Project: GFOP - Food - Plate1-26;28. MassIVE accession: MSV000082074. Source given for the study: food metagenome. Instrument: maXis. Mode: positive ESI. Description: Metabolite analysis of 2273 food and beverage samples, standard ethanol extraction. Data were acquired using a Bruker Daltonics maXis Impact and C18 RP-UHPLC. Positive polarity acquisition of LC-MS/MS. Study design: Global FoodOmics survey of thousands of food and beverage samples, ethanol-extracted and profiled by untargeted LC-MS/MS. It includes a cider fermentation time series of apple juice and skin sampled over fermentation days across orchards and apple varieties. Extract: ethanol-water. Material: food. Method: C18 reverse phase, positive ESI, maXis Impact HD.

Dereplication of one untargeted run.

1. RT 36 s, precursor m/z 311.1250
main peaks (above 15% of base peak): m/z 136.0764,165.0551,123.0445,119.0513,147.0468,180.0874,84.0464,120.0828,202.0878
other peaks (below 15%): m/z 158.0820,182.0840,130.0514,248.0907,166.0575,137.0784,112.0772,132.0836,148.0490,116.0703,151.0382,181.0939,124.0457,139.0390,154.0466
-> [M+H]+ of C14H18N2O6. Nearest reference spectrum Glutamyltyrosine, NC(CCC(O)=NC(Cc1ccc(O)cc1)C(=O)O)C(=O)O; the fit is partial, so an isomer is as likely.
Assigned peaks: 123.0445 C7H7O2+ | 130.0514 C5H8NO3+ | 136.0764 C8H10NO+ | 165.0551 C9H9O3+ | 182.0840 C12H10N2+• | 202.0878 C12H12NO2+

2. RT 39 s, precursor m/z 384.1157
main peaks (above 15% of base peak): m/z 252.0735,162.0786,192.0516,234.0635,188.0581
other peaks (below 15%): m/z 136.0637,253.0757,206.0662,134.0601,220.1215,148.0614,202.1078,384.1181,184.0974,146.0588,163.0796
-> Neutral formula C14H17N5O8 ([M+H]+); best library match S-N6-succinyladenosine, SMILES O=C(O)CC(Nc1ncnc2c1ncn2C1OC(CO)C(O)C1O)C(=O)O.
Assigned peaks: 136.0637 C7H8N2O+• | 148.0614 C5H10NO4+ | 162.0786 C7H8N5+ | 188.0581 C8H6N5O+ | 206.0662 C7H12NO6+ | 234.0635 C9H8N5O3+ | 252.0735 C9H10N5O4+ (piece *n1cnc2c(NC(CC(=O)O)C(=O)O)ncnc21) | 384.1181 precursor

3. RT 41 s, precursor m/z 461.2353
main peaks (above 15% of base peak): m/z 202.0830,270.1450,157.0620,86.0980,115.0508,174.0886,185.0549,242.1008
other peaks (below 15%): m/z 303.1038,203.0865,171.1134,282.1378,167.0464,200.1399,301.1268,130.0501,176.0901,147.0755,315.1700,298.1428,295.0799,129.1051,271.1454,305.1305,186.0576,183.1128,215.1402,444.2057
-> C18H33N6O8+; most likely C18H32N6O8 as [M+H]+. No structure assigned. Confidence 0.91.
Assigned peaks: 115.0508 C4H7N2O2+ | 130.0501 C5H8NO3+ | 157.0620 C6H9N2O3+ | 167.0464 C7H7N2O3+ | 171.1134 C8H15N2O2+ | 174.0886 C6H12N3O3+ | 185.0549 C5H7N5O3+• | 200.1399 C9H18N3O2+ | 202.0830 C7H12N3O4+ | 301.1268 C10H17N6O5+

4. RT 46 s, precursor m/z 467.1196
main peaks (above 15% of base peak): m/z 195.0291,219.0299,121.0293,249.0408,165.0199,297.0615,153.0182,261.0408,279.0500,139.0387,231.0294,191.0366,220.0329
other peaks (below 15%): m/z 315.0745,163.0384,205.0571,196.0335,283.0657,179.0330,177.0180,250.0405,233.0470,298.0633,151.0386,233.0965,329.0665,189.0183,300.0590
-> C21H23O12+; most likely C21H22O12 as [M+H]+. No structure assigned. Confidence 0.95.
Assigned peaks: 121.0293 C7H5O2+ | 139.0387 C7H7O3+ | 153.0182 C7H5O4+ | 165.0199 C8H5O4+ | 177.0180 C9H5O4+ | 195.0291 C9H7O5+ | 219.0299 C11H7O5+ | 231.0294 C12H7O5+ | 233.0965 C17H13O+ | 249.0408 C12H9O6+ | 261.0408 C13H9O6+ | 279.0500 C13H11O7+ | 283.0657 C9H15O10+ | 297.0615 C13H13O8+ | 329.0665 C17H13O7+

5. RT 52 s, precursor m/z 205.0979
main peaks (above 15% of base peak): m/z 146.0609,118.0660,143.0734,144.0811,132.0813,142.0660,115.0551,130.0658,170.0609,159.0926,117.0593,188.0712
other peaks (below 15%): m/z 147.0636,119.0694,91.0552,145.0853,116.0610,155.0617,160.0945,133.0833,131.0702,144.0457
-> [M+H]+ of Tryptophan (C11H12N2O2); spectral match. NC(Cc1c[nH]c2ccccc12)C(=O)O.
Assigned peaks: 91.0552 C7H7+ | 115.0551 C9H7+ (C2H6N2O2 lost) | 118.0660 C8H8N+ (piece *c1c[nH]c2ccccc12) | 130.0658 C9H8N+ indolylmethyl (quinolinium) | 132.0813 C9H10N+ (piece *Cc1c[nH]c2ccccc12) | 142.0660 C10H8N+ (CH5NO2 lost) | 143.0734 C10H9N+• | 144.0811 C10H10N+ (CH3NO2 lost) | 146.0609 C9H8NO+ (C2H5NO lost) | 159.0926 C10H11N2+ tryptophan immonium | 170.0609 C11H8NO+ (H2O + NH3 lost) | 188.0712 C11H10NO2+ (NH3 lost)

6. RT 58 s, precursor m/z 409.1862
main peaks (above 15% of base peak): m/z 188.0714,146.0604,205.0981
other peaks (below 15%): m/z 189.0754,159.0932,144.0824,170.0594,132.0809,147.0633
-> The ion is C22H25N4O4+. Confidence 0.99.
Assigned peaks: 146.0604 C9H8NO+ | 159.0932 C10H11N2+ | 188.0714 C11H10NO2+ | 205.0981 C11H13N2O2+
Candidates for C11H12N2O2 [2M+H]+, with the chance of each: Tryptophan, NC(Cc1c[nH]c2ccccc12)C(=O)O 30% | not listed 70%

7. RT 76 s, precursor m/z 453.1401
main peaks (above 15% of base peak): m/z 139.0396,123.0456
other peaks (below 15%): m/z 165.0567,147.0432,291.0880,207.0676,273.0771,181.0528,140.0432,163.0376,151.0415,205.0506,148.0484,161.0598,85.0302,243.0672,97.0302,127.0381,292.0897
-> Ion formula probably C21H25O11+. Another ion of the same compound would help confirm this. Confidence 0.64.
Assigned peaks: 123.0456 C7H7O2+ | 139.0396 C7H7O3+ | 205.0506 C11H9O4+ | 273.0771 C15H13O5+ | 291.0880 C15H15O6+

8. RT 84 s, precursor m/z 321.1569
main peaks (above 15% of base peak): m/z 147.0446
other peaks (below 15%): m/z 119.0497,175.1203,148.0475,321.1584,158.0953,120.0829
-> Level 3: related to the [M+H]+ ion of Coumaroyl agmatine, NC(N)=NCCCCNC(=O)C=Cc1ccc(O)cc1, with +CO2 (+43.9898 Da). Likely C15H20N4O4, observed as [M+H]+. Most simply a carboxyl group added, position undetermined.
Assigned peaks: 119.0497 C8H7O+ | 147.0446 C9H7O2+ | 175.1203 C6H15N4O2+ | 321.1584 precursor

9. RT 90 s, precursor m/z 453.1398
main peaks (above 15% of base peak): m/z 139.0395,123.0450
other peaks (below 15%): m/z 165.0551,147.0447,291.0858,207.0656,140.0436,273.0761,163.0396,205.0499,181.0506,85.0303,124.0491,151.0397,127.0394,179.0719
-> C21H25O11+; most likely C21H24O11 as [M+H]+. No structure assigned. Confidence 0.99.
Assigned peaks: 123.0450 C7H7O2+ | 139.0395 C7H7O3+ | 147.0447 C9H7O2+ | 165.0551 C9H9O3+ | 207.0656 C11H11O4+ | 273.0761 C15H13O5+
Candidates for C21H24O11 [M+H]+, with the chance of each: Catechin 7-O-glucopyranoside, OCC1OC(Oc2cc(O)c3c(c2)OC(c2ccc(O)c(O)c2)C(O)C3)C(O)C(O)C1O 50% | Catechin-5-O-glucoside, OCC1OC(Oc2cc(O)cc3c2CC(O)C(c2ccc(O)c(O)c2)O3)C(O)C(O)C1O 17% | Catechin 4'-O-glucopyranoside, OCC1OC(Oc2ccc(C3Oc4cc(O)cc(O)c4CC3O)cc2O)C(O)C(O)C1O 7% | Catechin 3'-glucoside, OCC1OC(Oc2cc(C3Oc4cc(O)cc(O)c4CC3O)ccc2O)C(O)C(O)C1O 5% | not listed 21%

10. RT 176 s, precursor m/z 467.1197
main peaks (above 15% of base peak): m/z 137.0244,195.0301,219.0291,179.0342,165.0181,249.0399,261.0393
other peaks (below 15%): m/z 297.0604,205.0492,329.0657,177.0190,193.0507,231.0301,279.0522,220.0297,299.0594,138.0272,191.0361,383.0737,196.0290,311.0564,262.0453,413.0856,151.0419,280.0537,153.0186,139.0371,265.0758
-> C21H23O12+; most likely C21H22O12 as [M+H]+. No structure assigned. Confidence 0.97.
Assigned peaks: 137.0244 C7H5O3+ | 165.0181 C8H5O4+ | 177.0190 C9H5O4+ | 179.0342 C9H7O4+ | 193.0507 C10H9O4+ | 195.0301 C9H7O5+ | 219.0291 C11H7O5+ | 231.0301 C12H7O5+ | 249.0399 C12H9O6+ | 261.0393 C13H9O6+ | 279.0522 C13H11O7+ | 297.0604 C13H13O8+ | 329.0657 C17H13O7+

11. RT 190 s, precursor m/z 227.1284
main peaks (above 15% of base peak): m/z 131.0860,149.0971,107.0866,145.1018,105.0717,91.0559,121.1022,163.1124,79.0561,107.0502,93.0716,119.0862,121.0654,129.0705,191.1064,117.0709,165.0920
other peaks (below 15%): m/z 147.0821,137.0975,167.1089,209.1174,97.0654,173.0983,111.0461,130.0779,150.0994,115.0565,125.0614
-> Neutral formula C12H18O4 ([M+H]+); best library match 12-hydroxyjasmonic acid, SMILES O=C(O)CC1CCC(=O)C1CC=CCCO.
Assigned peaks: 97.0654 C6H9O+ | 107.0502 C7H7O+ | 107.0866 C8H11+ | 117.0709 C9H9+ | 119.0862 C9H11+ | 121.0654 C8H9O+ | 121.1022 C9H13+ | 129.0705 C10H9+ (C2H10O4 lost) | 131.0860 C10H11+ (C2H8O4 lost) | 137.0975 C9H13O+ (C3H6O3 lost) | 145.1018 C11H13+ (CH6O4 lost) | 149.0971 C10H13O+ (C2H6O3 lost) | 163.1124 C11H15O+ (CH2O2 + H2O lost) | 165.0920 C10H13O2+ (C2H6O2 lost) | 209.1174 C12H17O3+ (H2O lost)

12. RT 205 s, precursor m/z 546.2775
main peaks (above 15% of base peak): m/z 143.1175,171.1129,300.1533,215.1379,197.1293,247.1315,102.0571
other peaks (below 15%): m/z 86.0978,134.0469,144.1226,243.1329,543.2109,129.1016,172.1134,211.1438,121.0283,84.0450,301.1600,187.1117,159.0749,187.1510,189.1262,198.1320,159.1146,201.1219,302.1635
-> Unassigned.

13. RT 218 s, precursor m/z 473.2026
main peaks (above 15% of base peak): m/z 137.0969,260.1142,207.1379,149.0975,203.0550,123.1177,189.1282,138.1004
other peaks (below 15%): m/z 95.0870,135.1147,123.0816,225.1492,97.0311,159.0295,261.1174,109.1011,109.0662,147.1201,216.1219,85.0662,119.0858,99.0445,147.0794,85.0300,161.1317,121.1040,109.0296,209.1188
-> The ion is C22H33O11+. Confidence 0.97.
Assigned peaks: 99.0445 C5H7O2+ | 109.0296 C6H5O2+ | 109.0662 C7H9O+ | 109.1011 C8H13+ | 119.0858 C9H11+ | 123.0816 C8H11O+ | 123.1177 C9H15+ | 137.0969 C9H13O+ | 149.0975 C10H13O+ | 159.0295 C6H7O5+ | 189.1282 C13H17O+ | 203.0550 C8H11O6+ | 207.1379 C13H19O2+ | 209.1188 C12H17O3+ | 225.1492 C13H21O3+

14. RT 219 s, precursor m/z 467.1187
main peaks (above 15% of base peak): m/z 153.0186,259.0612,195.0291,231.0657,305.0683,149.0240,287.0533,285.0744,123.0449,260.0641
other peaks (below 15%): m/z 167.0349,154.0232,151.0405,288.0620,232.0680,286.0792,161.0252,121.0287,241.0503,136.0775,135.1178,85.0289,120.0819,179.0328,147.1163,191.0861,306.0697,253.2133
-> Taxifolin 7-glucoside, O=C1c2c(O)cc(OC3OC(CO)C(O)C(O)C3O)cc2OC(c2ccc(O)c(O)c2)C1O or a close isomer (C21H22O12, [M+H]+). Likely class: Flavonoids. Confidence 0.92.
Assigned peaks: 85.0289 C4H5O2+ | 121.0287 C7H5O2+ | 123.0449 C7H7O2+ | 135.1178 C10H15+ | 149.0240 C8H5O3+ | 151.0405 C8H7O3+ | 153.0186 C7H5O4+ | 167.0349 C8H7O4+ | 191.0861 C15H11+ | 195.0291 C9H7O5+ | 231.0657 C13H11O4+ | 241.0503 C14H9O4+ | 259.0612 C14H11O5+ | 305.0683 C15H13O7+
Candidates for C21H22O12 [M+H]+, with the chance of each: Taxifolin 7-glucoside, O=C1c2c(O)cc(OC3OC(CO)C(O)C(O)C3O)cc2OC(c2ccc(O)c(O)c2)C1O 9% | Taxifolin-3-glucoside, O=C1c2c(O)cc(O)cc2OC(c2ccc(O)c(O)c2)C1OC1OC(CO)C(O)C(O)C1O 5% | O=C1c2c(O)cc(O)cc2OC(c2ccc(O)c(OC3OC(CO)C(O)C(O)C3O)c2)C1O 4% | not listed 82%

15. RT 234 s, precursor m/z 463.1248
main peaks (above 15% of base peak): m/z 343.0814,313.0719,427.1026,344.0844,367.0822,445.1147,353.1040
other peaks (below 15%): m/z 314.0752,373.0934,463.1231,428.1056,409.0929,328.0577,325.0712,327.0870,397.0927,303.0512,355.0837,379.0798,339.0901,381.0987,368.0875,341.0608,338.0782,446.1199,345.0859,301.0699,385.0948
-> The ion is C22H23O11+. Confidence 1.00.
Assigned peaks: 303.0512 C15H11O7+ | 313.0719 C17H13O6+ | 325.0712 C18H13O6+ | 327.0870 C18H15O6+ | 343.0814 C18H15O7+ | 353.1040 C20H17O6+ | 355.0837 C19H15O7+ | 367.0822 C20H15O7+ (C2H8O4 lost) | 373.0934 C19H17O8+ (C3H6O3 lost) | 381.0987 C21H17O7+ (CH6O4 lost) | 397.0927 C21H17O8+ (CH6O3 lost) | 409.0929 C22H17O8+ (3 H2O lost) | 427.1026 C22H19O9+ (2 H2O lost) | 445.1147 C22H21O10+ (H2O lost) | 463.1231 precursor

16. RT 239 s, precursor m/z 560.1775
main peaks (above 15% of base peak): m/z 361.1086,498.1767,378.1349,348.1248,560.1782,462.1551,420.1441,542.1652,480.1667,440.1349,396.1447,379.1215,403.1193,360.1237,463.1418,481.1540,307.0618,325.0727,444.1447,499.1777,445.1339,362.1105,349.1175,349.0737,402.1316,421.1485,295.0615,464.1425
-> Ion formula probably C27H30NO12+. Confidence 0.82.
Assigned peaks: 295.0615 C17H11O5+ | 307.0618 C18H11O5+ | 325.0727 C18H13O6+ | 348.1248 C21H18NO4+ | 349.0737 C20H13O6+ | 349.1175 C17H19NO7+• | 360.1237 C22H18NO4+ | 361.1086 C22H17O5+ | 378.1349 C22H20NO5+ | 379.1215 C25H17NO3+• | 396.1447 C22H22NO6+ | 402.1316 C21H22O8+• | 403.1193 C24H19O6+ | 440.1349 C23H22NO8+ | 444.1447 C26H22NO6+ | 445.1339 C19H25O12+ | 462.1551 C26H24NO7+ (CH6O5 lost) | 463.1418 C26H23O8+ (CH7NO4 lost) | 480.1667 C26H26NO8+ (CH4O4 lost) | 481.1540 C26H25O9+ (CH5NO3 lost) | 498.1767 C26H28NO9+ (CH2O3 lost) | 542.1652 C27H28NO11+ (H2O lost) | 560.1782 precursor

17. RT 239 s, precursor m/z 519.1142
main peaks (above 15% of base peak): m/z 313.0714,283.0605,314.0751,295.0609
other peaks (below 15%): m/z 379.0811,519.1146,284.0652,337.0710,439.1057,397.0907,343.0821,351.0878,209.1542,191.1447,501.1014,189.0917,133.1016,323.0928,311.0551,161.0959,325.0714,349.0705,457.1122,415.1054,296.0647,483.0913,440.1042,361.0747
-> C24H23O13+; most likely C24H22O13 as [M+H]+. No structure assigned. Confidence 0.95.
Assigned peaks: 133.1016 C10H13+ | 161.0959 C11H13O+ | 189.0917 C12H13O2+ | 283.0605 C16H11O5+ | 295.0609 C17H11O5+ | 311.0551 C17H11O6+ | 313.0714 C17H13O6+ | 323.0928 C19H15O5+ | 325.0714 C18H13O6+ | 337.0710 C19H13O6+ | 343.0821 C18H15O7+ | 349.0705 C20H13O6+ | 351.0878 C20H15O6+ | 379.0811 C21H15O7+ | 439.1057 C23H19O9+ (CH4O4 lost) | 519.1146 precursor

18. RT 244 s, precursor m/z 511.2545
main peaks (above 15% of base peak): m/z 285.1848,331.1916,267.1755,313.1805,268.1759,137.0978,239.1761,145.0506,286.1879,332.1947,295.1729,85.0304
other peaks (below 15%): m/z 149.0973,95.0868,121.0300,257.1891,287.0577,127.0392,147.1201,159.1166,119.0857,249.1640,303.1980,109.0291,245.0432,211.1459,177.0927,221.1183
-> The ion is C26H39O10+. Another ion of the same compound would help confirm this. Confidence 0.95.
Assigned peaks: 95.0868 C7H11+ | 109.0291 C6H5O2+ | 119.0857 C9H11+ | 127.0392 C6H7O3+ | 145.0506 C6H9O4+ | 149.0973 C10H13O+ | 159.1166 C12H15+ | 177.0927 C11H13O2+ | 221.1183 C13H17O3+ | 249.1640 C19H21+ | 267.1755 C19H23O+ | 285.1848 C19H25O2+ | 303.1980 C19H27O3+ | 313.1805 C20H25O3+ | 331.1916 C20H27O4+

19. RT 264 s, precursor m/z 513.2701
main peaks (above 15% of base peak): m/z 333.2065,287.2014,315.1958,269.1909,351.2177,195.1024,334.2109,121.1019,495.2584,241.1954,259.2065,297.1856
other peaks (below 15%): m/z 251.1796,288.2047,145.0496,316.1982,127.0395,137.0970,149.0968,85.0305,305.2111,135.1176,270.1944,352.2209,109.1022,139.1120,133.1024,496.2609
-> C26H41O10+; most likely C26H40O10 as [M+H]+. No structure assigned. Confidence 0.94.
Assigned peaks: 109.1022 C8H13+ | 121.1019 C9H13+ | 127.0395 C6H7O3+ | 133.1024 C10H13+ | 135.1176 C10H15+ | 137.0970 C9H13O+ | 139.1120 C9H15O+ | 145.0496 C6H9O4+ | 149.0968 C10H13O+ | 195.1024 C11H15O3+ | 241.1954 C18H25+ | 251.1796 C19H23+ | 259.2065 C18H27O+ | 269.1909 C19H25O+ | 287.2014 C19H27O2+ | 305.2111 C19H29O3+ | 315.1958 C20H27O3+ | 333.2065 C20H29O4+ | 351.2177 C20H31O5+ | 495.2584 C26H39O9+ (H2O lost)

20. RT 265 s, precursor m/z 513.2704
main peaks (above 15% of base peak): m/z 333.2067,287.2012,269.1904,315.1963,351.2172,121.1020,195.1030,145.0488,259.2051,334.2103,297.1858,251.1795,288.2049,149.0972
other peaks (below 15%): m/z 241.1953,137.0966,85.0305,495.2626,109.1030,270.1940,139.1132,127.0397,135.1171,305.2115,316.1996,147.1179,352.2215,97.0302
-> C26H41O10+; most likely C26H40O10 as [M+H]+. No structure assigned. Confidence 0.94.
Assigned peaks: 121.1020 C9H13+ | 127.0397 C6H7O3+ | 135.1171 C10H15+ | 137.0966 C9H13O+ | 139.1132 C9H15O+ | 147.1179 C11H15+ | 149.0972 C10H13O+ | 195.1030 C11H15O3+ | 241.1953 C18H25+ | 251.1795 C19H23+ | 269.1904 C19H25O+ | 287.2012 C19H27O2+ | 305.2115 C19H29O3+ | 315.1963 C20H27O3+ | 333.2067 C20H29O4+ | 351.2172 C20H31O5+ | 495.2626 C26H39O9+ (H2O lost)

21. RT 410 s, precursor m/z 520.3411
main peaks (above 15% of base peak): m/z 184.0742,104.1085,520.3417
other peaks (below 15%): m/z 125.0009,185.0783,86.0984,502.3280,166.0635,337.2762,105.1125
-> lysophosphatidylcholine; LPC 18:2; C26H50NO7P; [M+H]+.
Assigned peaks: 125.0009 C2H6O4P+ | 184.0742 C5H15NO4P+ | 520.3417 precursor
